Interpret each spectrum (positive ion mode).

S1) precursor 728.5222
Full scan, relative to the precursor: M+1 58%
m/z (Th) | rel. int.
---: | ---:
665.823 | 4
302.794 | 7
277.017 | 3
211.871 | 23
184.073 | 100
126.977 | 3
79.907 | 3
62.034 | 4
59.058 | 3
Fragments are those of a phosphatidylcholine. Mass fits PC 32:3, C40H74NO8P, as [M+H]+. Only the total of carbons and double bonds is known. RT = 8.7 min Energy setting: 30.
Fragment ions: 184.073 = C5H15NO4P+

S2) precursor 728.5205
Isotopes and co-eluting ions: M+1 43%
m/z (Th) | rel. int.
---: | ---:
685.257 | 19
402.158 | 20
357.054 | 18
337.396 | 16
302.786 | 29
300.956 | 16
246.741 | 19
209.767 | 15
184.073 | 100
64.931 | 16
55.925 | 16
[M+H]+ of PC 32:3, C40H74NO8P (rule-based lipid annotation). Sum composition; the individual chains are not resolved. RT = 8.6 min Energy setting: 30.
Fragment ions: 184.073 = C5H15NO4P+

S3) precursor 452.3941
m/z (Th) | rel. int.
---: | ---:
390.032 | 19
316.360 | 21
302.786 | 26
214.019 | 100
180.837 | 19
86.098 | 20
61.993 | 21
Not annotated. RT = 8.8 min Energy setting: 30.

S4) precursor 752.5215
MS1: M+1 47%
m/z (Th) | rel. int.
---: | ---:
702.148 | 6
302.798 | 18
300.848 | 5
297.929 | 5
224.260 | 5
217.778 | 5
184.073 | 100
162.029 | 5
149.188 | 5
[M+H]+ of PC 34:5, C42H74NO8P (rule-based lipid annotation). RT = 8.9 min Energy setting: 30.
Fragment ions: 184.073 = C5H15NO4P+

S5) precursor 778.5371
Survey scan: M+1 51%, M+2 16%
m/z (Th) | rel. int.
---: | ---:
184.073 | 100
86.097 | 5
Level 3: PC 36:6 | C44H76NO8P | [M+H]+. RT = 8.9 min Energy setting: 30.
Fragment ions: 184.073 = C5H15NO4P+ | 86.097 = C5H12N+

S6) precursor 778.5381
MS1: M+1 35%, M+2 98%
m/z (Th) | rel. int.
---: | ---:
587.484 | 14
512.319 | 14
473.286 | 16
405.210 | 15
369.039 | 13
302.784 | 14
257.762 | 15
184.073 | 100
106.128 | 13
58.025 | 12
Lipid: PC 36:6 (C44H76NO8P, [M+H]+). RT = 8.5 min Energy setting: 30.
Fragment ions: 587.484 = C41H63O2+ | 184.073 = C5H15NO4P+

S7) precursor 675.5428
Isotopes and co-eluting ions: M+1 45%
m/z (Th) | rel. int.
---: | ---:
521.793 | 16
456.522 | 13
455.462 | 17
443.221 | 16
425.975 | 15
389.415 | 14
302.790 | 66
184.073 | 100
sphingomyelin; SM 32:1;O2; C37H75N2O6P; [M+H]+. Sum composition; the individual chains are not resolved. RT = 8.8 min Energy setting: 30.
Fragment ions: 389.415 = C28H53+ | 184.073 = C5H15NO4P+

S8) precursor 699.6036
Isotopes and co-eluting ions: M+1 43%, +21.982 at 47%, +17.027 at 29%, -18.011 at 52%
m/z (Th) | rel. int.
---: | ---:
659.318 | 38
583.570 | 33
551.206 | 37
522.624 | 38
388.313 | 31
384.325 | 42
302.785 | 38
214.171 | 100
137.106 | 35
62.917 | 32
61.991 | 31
No annotation. RT = 9.0 min Energy setting: 30.

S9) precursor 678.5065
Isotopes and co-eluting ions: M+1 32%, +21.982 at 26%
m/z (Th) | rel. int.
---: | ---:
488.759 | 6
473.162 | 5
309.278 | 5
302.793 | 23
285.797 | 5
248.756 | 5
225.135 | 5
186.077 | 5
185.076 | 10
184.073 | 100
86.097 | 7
phosphatidylcholine; PC 28:0; C36H72NO8P; [M+H]+. RT = 9.0 min Energy setting: 30.
Fragment ions: 184.073 = C5H15NO4P+ | 86.097 = C5H12N+

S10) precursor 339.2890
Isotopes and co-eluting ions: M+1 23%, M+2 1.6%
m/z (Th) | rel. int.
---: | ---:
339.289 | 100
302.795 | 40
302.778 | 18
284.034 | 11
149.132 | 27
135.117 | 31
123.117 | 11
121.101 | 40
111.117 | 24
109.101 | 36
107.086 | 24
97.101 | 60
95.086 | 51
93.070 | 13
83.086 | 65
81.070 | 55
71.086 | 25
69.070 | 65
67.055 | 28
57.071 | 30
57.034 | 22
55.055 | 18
The ion is C21H39O3+. Class: Glycerolipids. RT = 9.1 min Energy setting: 30.
Fragment ions: 339.289 = precursor | 149.132 = C11H17+ | 135.117 = C10H15+ | 123.117 = C9H15+ | 121.101 = C9H13+ | 111.117 = C8H15+ | 109.101 = C8H13+ | 107.086 = C8H11+ | 97.101 = C7H13+ | 95.086 = C7H11+ | 93.070 = C7H9+ | 83.086 = C6H11+ | 81.070 = C6H9+ | 71.086 = C5H11+ | 69.070 = C5H9+ | 67.055 = C5H7+ | 57.071 = C4H9+ | 57.034 = C3H5O+ | 55.055 = C4H7+

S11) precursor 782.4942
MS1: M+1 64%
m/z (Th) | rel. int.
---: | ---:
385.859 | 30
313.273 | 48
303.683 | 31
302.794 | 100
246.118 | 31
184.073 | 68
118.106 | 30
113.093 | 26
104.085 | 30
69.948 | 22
Not annotated. RT = 9.0 min Energy setting: 30.

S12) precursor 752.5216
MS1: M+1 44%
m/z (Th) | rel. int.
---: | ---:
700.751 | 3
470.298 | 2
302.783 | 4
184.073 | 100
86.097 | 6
Level 3: PC 34:5 | C42H74NO8P | [M+H]+. Only the total of carbons and double bonds is known. RT = 8.7 min Energy setting: 30.
Fragment ions: 184.073 = C5H15NO4P+ | 86.097 = C5H12N+

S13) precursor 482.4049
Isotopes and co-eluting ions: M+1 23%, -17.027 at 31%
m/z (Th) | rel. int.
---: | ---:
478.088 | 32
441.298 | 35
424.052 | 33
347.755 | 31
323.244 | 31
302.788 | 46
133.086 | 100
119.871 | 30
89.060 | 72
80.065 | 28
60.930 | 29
Unknown. RT = 8.5 min Energy setting: 30.

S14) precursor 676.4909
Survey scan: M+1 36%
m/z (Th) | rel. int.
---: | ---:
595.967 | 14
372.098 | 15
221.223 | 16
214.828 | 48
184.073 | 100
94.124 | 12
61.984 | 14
PC 28:1, C36H70NO8P, [M+H]+; phosphatidylcholine by its class-specific fragments. RT = 8.5 min Energy setting: 30.
Fragment ions: 184.073 = C5H15NO4P+

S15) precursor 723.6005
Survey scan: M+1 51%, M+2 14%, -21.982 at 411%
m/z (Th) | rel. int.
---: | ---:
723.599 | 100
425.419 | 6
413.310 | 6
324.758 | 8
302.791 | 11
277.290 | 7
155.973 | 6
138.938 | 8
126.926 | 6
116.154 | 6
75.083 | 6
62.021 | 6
No annotation. RT = 8.7 min Energy setting: 30.

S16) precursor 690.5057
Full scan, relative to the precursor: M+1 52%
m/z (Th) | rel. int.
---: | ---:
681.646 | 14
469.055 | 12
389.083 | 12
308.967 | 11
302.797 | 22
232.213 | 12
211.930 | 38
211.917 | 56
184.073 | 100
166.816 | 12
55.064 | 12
PC 29:1, C37H72NO8P, [M+H]+; phosphatidylcholine by its class-specific fragments. RT = 8.7 min Energy setting: 30.
Fragment ions: 184.073 = C5H15NO4P+

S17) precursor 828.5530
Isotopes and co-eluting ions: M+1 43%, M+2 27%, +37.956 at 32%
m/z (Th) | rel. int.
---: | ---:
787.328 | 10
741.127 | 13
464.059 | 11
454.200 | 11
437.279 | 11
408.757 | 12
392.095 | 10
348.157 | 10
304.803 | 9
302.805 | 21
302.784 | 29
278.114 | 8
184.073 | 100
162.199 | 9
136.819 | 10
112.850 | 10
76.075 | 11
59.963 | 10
Level 3: PC 40:9 | C48H78NO8P | [M+H]+. RT = 8.8 min Energy setting: 30.
Fragment ions: 454.200 = C22H33NO7P+ | 348.157 = C15H27NO6P+ | 184.073 = C5H15NO4P+

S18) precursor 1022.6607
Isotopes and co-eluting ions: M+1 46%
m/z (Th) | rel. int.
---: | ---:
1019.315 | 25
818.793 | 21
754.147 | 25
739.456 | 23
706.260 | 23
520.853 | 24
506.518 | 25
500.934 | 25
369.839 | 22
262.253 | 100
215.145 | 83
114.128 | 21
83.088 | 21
Unknown. RT = 8.7 min Energy setting: 30.

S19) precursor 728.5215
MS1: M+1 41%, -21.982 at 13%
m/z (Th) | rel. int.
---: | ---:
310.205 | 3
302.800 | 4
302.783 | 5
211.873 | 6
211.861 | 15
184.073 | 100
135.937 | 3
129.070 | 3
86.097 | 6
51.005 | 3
PC 32:3, C40H74NO8P, [M+H]+; phosphatidylcholine by its class-specific fragments. RT = 8.9 min Energy setting: 30.
Fragment ions: 184.073 = C5H15NO4P+ | 86.097 = C5H12N+

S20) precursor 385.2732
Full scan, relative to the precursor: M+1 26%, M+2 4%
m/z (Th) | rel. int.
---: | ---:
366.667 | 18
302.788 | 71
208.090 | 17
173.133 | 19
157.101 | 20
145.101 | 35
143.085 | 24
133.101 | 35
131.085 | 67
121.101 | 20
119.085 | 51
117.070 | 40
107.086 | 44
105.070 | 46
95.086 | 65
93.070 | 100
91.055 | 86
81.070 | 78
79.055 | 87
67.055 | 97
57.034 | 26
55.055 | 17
The ion is C25H37O3+. RT = 8.8 min Energy setting: 30.
Fragment ions: 208.090 = C15H12O+• | 173.133 = C13H17+ | 157.101 = C12H13+ | 145.101 = C11H13+ | 143.085 = C11H11+ | 133.101 = C10H13+ | 131.085 = C10H11+ | 121.101 = C9H13+ | 119.085 = C9H11+ | 117.070 = C9H9+ | 107.086 = C8H11+ | 105.070 = C8H9+ | 95.086 = C7H11+ | 93.070 = C7H9+ | 91.055 = C7H7+ | 81.070 = C6H9+ | 79.055 = C6H7+ | 67.055 = C5H7+ | 57.034 = C3H5O+ | 55.055 = C4H7+

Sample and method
Mass spectrometer: Thermo Q Exactive HF-X Orbitrap
Method: data-dependent MS2, positive mode
Run type: pooled QC
Sample: material: Hep3B Cells; chromatography: Reversed phase; Thermo Accucore C30 (150 x 2.1mm,2.6um)
Project: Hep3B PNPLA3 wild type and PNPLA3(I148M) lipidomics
